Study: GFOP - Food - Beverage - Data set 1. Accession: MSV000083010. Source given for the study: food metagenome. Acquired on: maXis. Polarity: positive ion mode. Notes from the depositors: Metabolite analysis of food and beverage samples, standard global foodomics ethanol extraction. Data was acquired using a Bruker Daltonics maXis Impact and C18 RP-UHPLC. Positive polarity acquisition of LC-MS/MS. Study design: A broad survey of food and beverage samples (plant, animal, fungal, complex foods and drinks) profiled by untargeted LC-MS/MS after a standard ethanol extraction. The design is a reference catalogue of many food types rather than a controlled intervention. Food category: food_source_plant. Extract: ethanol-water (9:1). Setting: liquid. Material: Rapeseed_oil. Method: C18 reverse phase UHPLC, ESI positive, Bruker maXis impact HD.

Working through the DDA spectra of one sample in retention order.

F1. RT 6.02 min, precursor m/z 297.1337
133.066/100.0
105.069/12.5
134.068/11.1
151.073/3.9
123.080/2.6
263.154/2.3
Likely formula C15H20O6 ([M+H]+, ion C15H21O6+). Confidence 0.92.
Peak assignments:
  105.069 C8H9+
  133.066 C9H9O+

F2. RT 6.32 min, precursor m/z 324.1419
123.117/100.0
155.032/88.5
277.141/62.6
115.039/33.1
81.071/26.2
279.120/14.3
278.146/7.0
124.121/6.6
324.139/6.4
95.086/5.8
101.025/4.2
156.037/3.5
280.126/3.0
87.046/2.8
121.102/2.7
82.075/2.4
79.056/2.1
Likely formula C14H23NO6 ([M+Na]+, ion C14H23NNaO6+). Confidence 0.97.
Peak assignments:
  95.086 C7H11+
  115.039 C5H7O3+
  123.117 C9H15+
  155.032 C5H8NaO4+
  279.120 C13H20NaO5+ loss of CH3NO
  324.139 C14H23NNaO6+ precursor

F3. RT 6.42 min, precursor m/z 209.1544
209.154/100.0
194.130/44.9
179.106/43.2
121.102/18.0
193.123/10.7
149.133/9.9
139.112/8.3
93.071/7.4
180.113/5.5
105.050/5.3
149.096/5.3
The ion is C13H21O2+. Confidence 0.91.
Candidates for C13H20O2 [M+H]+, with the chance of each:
  2,6-ditert-butylpyran-4-one, CC(C)(C)c1cc(=O)cc(C(C)(C)C)o1: 6%
  CC(=O)C=CC12OC1(C)CCCC2(C)C: 4%
  other: 90%
Peak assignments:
  93.071 C7H9+
  139.112 C9H15O+ loss of C4H6O
  149.096 C10H13O+ loss of C3H8O
  149.133 C11H17+ loss of C2H4O2
  179.106 C11H15O2+ loss of C2H6
  193.123 C12H17O2+ loss of CH4
  194.130 C12H18O2+•
  209.154 C13H21O2+ precursor

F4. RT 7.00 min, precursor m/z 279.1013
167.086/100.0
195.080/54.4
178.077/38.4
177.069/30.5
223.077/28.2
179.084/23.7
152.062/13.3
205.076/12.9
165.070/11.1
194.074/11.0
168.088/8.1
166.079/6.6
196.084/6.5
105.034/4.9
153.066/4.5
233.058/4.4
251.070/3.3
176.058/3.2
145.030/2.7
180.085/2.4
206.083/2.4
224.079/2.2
The ion is C18H15O3+. Confidence 1.00.
Candidates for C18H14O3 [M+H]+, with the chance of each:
  2-ethoxy-3-phenylnaphthalene-1,4-dione, CCOC1=C(c2ccccc2)C(=O)c2ccccc2C1=O: 29%
  other: 71%
Peak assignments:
  105.034 C7H5O+
  152.062 C12H8+•
  165.070 C13H9+
  167.086 C13H11+
  177.069 C14H9+
  178.077 C14H10+•
  195.080 C14H11O+ loss of C4H4O2
  223.077 C15H11O2+ loss of C3H4O

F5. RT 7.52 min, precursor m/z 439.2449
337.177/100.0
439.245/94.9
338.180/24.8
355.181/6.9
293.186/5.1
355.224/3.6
Likely formula C25H36O5 ([M+Na]+, ion C25H36NaO5+). Confidence 0.95.
Peak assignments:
  293.186 C19H26NaO+
  337.177 C20H26NaO3+
  439.245 C25H36NaO5+ precursor

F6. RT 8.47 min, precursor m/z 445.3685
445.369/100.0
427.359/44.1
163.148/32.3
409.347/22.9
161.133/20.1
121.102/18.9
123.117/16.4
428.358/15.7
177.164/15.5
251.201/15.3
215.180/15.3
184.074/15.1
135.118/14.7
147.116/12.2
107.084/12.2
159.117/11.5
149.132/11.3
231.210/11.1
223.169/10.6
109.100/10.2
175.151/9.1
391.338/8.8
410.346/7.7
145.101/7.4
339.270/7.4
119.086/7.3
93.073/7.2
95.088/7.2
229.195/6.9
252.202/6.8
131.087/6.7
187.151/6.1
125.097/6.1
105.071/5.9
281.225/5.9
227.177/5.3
The ion is best explained as C29H49O3+.
Peak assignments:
  109.100 C8H13+
  119.086 C9H11+
  121.102 C9H13+
  123.117 C9H15+
  125.097 C8H13O+
  135.118 C10H15+
  145.101 C11H13+
  147.116 C11H15+
  149.132 C11H17+
  159.117 C12H15+
  161.133 C12H17+
  163.148 C12H19+
  177.164 C13H21+
  215.180 C16H23+
  223.169 C14H23O2+
  229.195 C17H25+
  231.210 C17H27+
  251.201 C16H27O2+
  391.338 C29H43+ loss of 3 H2O
  409.347 C29H45O+ loss of 2 H2O
  427.359 C29H47O2+ loss of H2O
  445.369 C29H49O3+ precursor

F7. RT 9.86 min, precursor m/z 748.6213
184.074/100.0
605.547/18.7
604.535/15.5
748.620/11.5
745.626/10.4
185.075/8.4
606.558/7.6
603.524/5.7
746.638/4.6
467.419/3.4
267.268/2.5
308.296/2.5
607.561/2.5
[M+H]+ of PC O-34:0, C42H86NO7P (rule-based lipid annotation).
Peak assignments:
  184.074 C5H15NO4P+
  605.547 C39H73O4+
  606.558 C35H77NO4P+
  748.620 C42H87NO7P+ precursor
